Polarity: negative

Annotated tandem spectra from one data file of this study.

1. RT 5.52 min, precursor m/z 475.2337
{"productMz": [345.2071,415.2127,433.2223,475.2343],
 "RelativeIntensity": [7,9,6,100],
 "annotation": ["C21H29O4-","C24H31O6-","C24H33O7-","C26H35O8- (precursor)"]}
Composition C26H35O8-; not identified further. Confidence 0.99.

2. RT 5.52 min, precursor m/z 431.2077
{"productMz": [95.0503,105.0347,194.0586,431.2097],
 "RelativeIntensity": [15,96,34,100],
 "annotation": ["C6H7O-","C7H5O-","C10H10O4-•","C24H31O7- (precursor)"]}
Composition C24H31O7-; not identified further. Confidence 0.97.

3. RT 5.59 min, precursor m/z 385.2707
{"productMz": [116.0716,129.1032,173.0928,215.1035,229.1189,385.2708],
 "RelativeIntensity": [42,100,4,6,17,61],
 "annotation": ["C5H10NO2-","C6H13N2O-","C7H13N2O3-","C9H15N2O4-","C10H17N2O4-","C20H37N2O5- (precursor)"]}
Composition C20H37N2O5-; not identified further. Confidence 1.00.

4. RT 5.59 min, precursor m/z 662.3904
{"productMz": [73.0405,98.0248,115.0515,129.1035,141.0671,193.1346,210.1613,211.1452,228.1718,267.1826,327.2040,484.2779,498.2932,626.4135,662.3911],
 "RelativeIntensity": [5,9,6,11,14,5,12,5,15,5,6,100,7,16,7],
 "annotation": ["C2H5N2O-","C4H4NO2-","C4H7N2O2-","C6H13N2O-","C6H9N2O2-","C11H17N2O-","C11H20N3O-","C11H19N2O2-","C11H22N3O2-","C13H23N4O2-","C15H27N4O4-","C22H38N5O7-","C23H40N5O7-","C31H56N5O8-","C31H57ClN5O8- (precursor)"]}
Likely formula C31H57N5O8 ([M+Cl]-, ion C31H57ClN5O8-). Likely class: Polypeptides. Confidence 0.94.
Chance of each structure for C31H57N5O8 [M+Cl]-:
  CCCCCCC(C)C(O)CC(=O)NCC(=O)NC(C(=O)NC(CC(C)C)C(=O)NC(C)C(=O)NC(C)C(=O)OC)C(C)C (in silico), p=0.15
  other, p=0.85

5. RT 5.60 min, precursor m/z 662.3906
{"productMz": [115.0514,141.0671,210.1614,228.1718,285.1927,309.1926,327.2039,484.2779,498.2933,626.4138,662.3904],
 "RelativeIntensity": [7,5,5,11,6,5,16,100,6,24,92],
 "annotation": ["C4H7N2O2-","C6H9N2O2-","C11H20N3O-","C11H22N3O2-","C13H25N4O3-","","C15H27N4O4-","C22H38N5O7-","C23H40N5O7-","C31H56N5O8-","C31H57ClN5O8- (precursor)"]}
Likely formula C31H57N5O8 ([M+Cl]-, ion C31H57ClN5O8-). Confidence 0.95.
Chance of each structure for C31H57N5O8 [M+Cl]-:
  CCCCCCC(C)C(O)CC(=O)NCC(=O)NC(C(=O)NC(CC(C)C)C(=O)NC(C)C(=O)NC(C)C(=O)OC)C(C)C (in silico), p=0.15
  other, p=0.85

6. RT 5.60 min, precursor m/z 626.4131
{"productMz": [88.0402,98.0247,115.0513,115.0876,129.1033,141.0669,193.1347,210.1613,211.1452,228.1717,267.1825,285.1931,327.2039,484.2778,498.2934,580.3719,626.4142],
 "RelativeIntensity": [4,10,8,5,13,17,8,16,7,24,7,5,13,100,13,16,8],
 "annotation": ["C3H6NO2-","C4H4NO2-","C4H7N2O2-","C5H11N2O-","C6H13N2O-","C6H9N2O2-","C11H17N2O-","C11H20N3O-","C11H19N2O2-","C11H22N3O2-","C13H23N4O2-","C13H25N4O3-","C15H27N4O4-","C22H38N5O7-","C23H40N5O7-","C29H50N5O7-","C31H56N5O8- (precursor)"]}
Composition C31H56N5O8-; not identified further. Confidence 0.97.

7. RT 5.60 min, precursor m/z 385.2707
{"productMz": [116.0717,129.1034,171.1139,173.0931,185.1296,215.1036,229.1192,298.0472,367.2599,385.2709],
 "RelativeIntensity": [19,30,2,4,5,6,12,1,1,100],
 "annotation": ["C5H10NO2-","C6H13N2O-","C8H15N2O2-","C7H13N2O3-","C9H17N2O2-","C9H15N2O4-","C10H17N2O4-","","C20H35N2O4-","C20H37N2O5- (precursor)"]}
Composition C20H37N2O5-; not identified further. Confidence 1.00.

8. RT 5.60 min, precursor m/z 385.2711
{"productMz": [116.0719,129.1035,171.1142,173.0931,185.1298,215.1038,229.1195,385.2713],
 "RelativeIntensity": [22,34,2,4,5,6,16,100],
 "annotation": ["C5H10NO2-","C6H13N2O-","C8H15N2O2-","C7H13N2O3-","C9H17N2O2-","C9H15N2O4-","C10H17N2O4-","C20H37N2O5- (precursor)"]}
Likely formula C20H38N2O5 ([M-H]-, ion C20H37N2O5-). Likely class: Carboxylic acids and derivatives. Confidence 0.98.
Chance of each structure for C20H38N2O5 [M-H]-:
  CCCCCCCCCCC(O)CC(=O)NCC(=O)NC(C(=O)O)C(C)C (in silico), p=0.16
  CCCCCCCCCC(O)CC(=O)NC(C)C(=O)NC(C(=O)O)C(C)C (in silico), p=0.05
  other, p=0.79
